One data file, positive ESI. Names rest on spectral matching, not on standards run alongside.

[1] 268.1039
70.0651(3)
84.0443(2)
84.0807(4)
86.0963(4)
110.0348(3)
117.0545(3)
135.0299(4) C5H3N4O+ (C5H11NO3 lost)
136.0617(13) C5H6N5+ (C5H8O4 lost)
137.0457(18) C5H5N4O+ (C5H9NO3 lost)
152.0565(100) C5H6N5O+ (C5H8O3 lost)
153.0405(6) C5H5N4O2+ (C5H9NO2 lost)
Which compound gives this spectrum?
C10H14N5O4+; most likely C10H13N5O4 as [M+H]+. No structure assigned. Class: Purine nucleosides. Confidence 0.97. Eluted at 0.5 min.
Chance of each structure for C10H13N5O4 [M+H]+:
- 2'-Deoxyguanosine, N=c1nc(O)c2ncn(C3CC(O)C(CO)O3)c2[nH]1 0.14
- not listed 0.86

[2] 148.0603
56.0498(5) C3H6N+ (C2H4O4 lost)
84.0444(100) C4H6NO+ (CH2O2 + H2O lost)
84.0808(2)
85.0283(3) C4H5O2+ (CH5NO2 lost)
85.0840(7)
102.0549(22) C4H8NO2+ (CH2O2 lost)
120.0524(2)
130.0499(15) C5H8NO3+ (H2O lost)
131.0897(2)
148.0604(4) C5H10NO4+ precursor
What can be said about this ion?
Neutral formula C5H9NO4 ([M+H]+); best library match glutamic acid, SMILES NC(CCC(=O)O)C(=O)O. Class: Carboxylic acids and derivatives. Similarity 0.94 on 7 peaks. Eluted at 0.5 min.

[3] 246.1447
55.0545(11) C4H7+ (C6H13N3O4 lost)
56.0497(7) C3H6N+ (C7H14N2O4 lost)
70.0651(13) C4H8N+ (C6H12N2O4 lost)
72.0808(100) C4H10N+ (C6H10N2O4 lost)
74.0600(7) C3H8NO+ (C7H12N2O3 lost)
84.0444(17) C4H6NO+ (C6H14N2O3 lost)
84.0807(56) C5H10N+ (C5H10N2O4 lost)
86.0963(62) C5H12N+ (C5H8N2O4 lost)
87.0314(15)
101.0709(14) C4H9N2O+ (C6H11NO3 lost)
102.0549(7) C4H8NO2+ (C6H12N2O2 lost)
118.0862(11) C5H12NO2+ (C5H8N2O2 lost)
129.1021(27) C6H13N2O+ (C4H7NO3 lost)
130.0498(17) C5H8NO3+ (C5H12N2O lost)
130.0862(18) C6H12NO2+ (C4H8N2O2 lost)
131.0576(12)
133.0606(11) C4H9N2O3+ (C6H11NO lost)
147.0763(33) C5H11N2O3+ (C5H9NO lost)
147.1127(21) C6H15N2O2+ (C4H5NO2 lost)
182.1174(11)
200.1280(38)
228.1223(28)
Which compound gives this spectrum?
C10H20N3O4+; most likely C10H19N3O4 as [M+H]+. No structure assigned. Class: Carboxylic acids and derivatives. Confidence 0.99. Eluted at 0.5 min.

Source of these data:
Acquired on: Q Exactive
This injection: run type: pooled QC; method: C8 reverse phase, positive mode, Q Exactive ddMS2
Title: Mice GIMap Small-Intestine Positive
Accession: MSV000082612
